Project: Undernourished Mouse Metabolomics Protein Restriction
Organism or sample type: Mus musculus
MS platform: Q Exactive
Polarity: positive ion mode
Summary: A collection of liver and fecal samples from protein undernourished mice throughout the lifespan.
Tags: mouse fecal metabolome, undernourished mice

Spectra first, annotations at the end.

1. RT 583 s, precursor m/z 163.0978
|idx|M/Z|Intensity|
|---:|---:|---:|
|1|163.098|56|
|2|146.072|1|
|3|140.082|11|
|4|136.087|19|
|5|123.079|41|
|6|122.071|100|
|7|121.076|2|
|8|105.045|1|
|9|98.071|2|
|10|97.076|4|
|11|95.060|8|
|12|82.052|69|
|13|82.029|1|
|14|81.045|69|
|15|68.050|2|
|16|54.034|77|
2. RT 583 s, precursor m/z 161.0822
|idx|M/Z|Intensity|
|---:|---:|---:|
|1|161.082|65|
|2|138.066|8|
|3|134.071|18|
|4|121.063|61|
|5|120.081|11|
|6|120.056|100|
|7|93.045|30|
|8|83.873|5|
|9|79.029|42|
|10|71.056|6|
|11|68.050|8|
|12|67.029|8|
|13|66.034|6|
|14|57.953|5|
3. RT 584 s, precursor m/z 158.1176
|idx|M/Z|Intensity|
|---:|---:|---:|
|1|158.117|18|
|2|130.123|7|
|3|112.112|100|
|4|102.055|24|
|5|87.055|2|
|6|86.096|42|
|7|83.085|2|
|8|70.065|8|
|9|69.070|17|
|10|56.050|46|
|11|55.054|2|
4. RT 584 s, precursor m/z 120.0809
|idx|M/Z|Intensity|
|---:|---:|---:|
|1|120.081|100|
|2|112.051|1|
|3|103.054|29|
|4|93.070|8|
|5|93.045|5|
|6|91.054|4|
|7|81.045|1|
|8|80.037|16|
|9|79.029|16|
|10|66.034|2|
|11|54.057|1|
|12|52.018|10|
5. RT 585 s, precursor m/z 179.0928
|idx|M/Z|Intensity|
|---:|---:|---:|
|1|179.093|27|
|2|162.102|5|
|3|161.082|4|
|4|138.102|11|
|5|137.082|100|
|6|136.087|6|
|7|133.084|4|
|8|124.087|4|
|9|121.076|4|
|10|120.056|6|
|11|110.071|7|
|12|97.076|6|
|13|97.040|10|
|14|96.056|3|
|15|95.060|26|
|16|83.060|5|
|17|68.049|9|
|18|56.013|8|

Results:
1 (163.0978): Composition C8H11N4+; not identified further. (p = 1.00).
Assigned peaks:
- m/z 54.034 C3H4N+
- m/z 81.045 C4H5N2+ (loss of C4H6N2)
- m/z 95.060 C5H7N2+ (loss of C3H4N2)
- m/z 122.071 C6H8N3+ (loss of C2H3N)
- m/z 123.079 C6H9N3+•
- m/z 136.087 C7H10N3+ (loss of HCN)
- m/z 163.098 C8H11N4+ precursor
2 (161.0822): Composition C8H9N4+; not identified further.
Assigned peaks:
- m/z 66.034 C4H4N+ (loss of C4H5N3)
- m/z 67.029 C3H3N2+ (loss of C5H6N2)
- m/z 68.050 C4H6N+ (loss of C4H3N3)
- m/z 79.029 C4H3N2+ (loss of C4H6N2)
- m/z 93.045 C5H5N2+ (loss of C3H4N2)
- m/z 120.056 C6H6N3+ (loss of C2H3N)
- m/z 121.063 C6H7N3+•
- m/z 134.071 C7H8N3+ (loss of HCN)
- m/z 161.082 C8H9N4+ precursor
3 (158.1176): C8H16NO2+; most likely C8H15NO2 as [M+H]+. No structure assigned. Class: Carboxylic acids and derivatives. (p = 0.87).
Chance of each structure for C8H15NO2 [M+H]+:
- 0.13 2-(ethenylamino)-4-methylpentanoic acid, C=CNC(CC(C)C)C(=O)O
- 0.04 2-methyl-4-(2-methylpropyl)-1,3-oxazolidin-5-one, CC(C)CC1NC(C)OC1=O
- 0.83 none of these
Assigned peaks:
- m/z 56.050 C3H6N+
- m/z 69.070 C5H9+ (loss of C3H7NO2)
- m/z 70.065 C4H8N+ (loss of C4H8O2)
- m/z 86.096 C5H12N+ (loss of C3H4O2)
- m/z 102.055 C4H8NO2+ (loss of C4H8)
- m/z 112.112 C7H14N+ (loss of CH2O2)
- m/z 130.123 C7H16NO+ (loss of CO)
- m/z 158.117 C8H16NO2+ precursor
4 (120.0809): Composition C8H10N+; not identified further.
Assigned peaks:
- m/z 52.018 C3H2N+ (loss of C5H8)
- m/z 66.034 C4H4N+ (loss of C4H6)
- m/z 91.054 C7H7+ (loss of CH3N)
- m/z 93.070 C7H9+ (loss of HCN)
- m/z 103.054 C8H7+ (loss of NH3)
- m/z 120.081 C8H10N+ precursor
5 (179.0928): Composition C8H11N4O+; not identified further.
Assigned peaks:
- m/z 56.013 C2H2NO+
- m/z 68.049 C4H6N+
- m/z 83.060 C4H7N2+ (loss of C4H4N2O)
- m/z 95.060 C5H7N2+ (loss of C3H4N2O)
- m/z 97.040 C4H5N2O+ (loss of C4H6N2)
- m/z 97.076 C5H9N2+ (loss of C3H2N2O)
- m/z 110.071 C5H8N3+ (loss of C3H3NO)
- m/z 120.056 C6H6N3+ (loss of C2H5NO)
- m/z 136.087 C7H10N3+ (loss of HNCO)
- m/z 137.082 C6H9N4+ (loss of C2H2O)
- m/z 179.093 C8H11N4O+ precursor
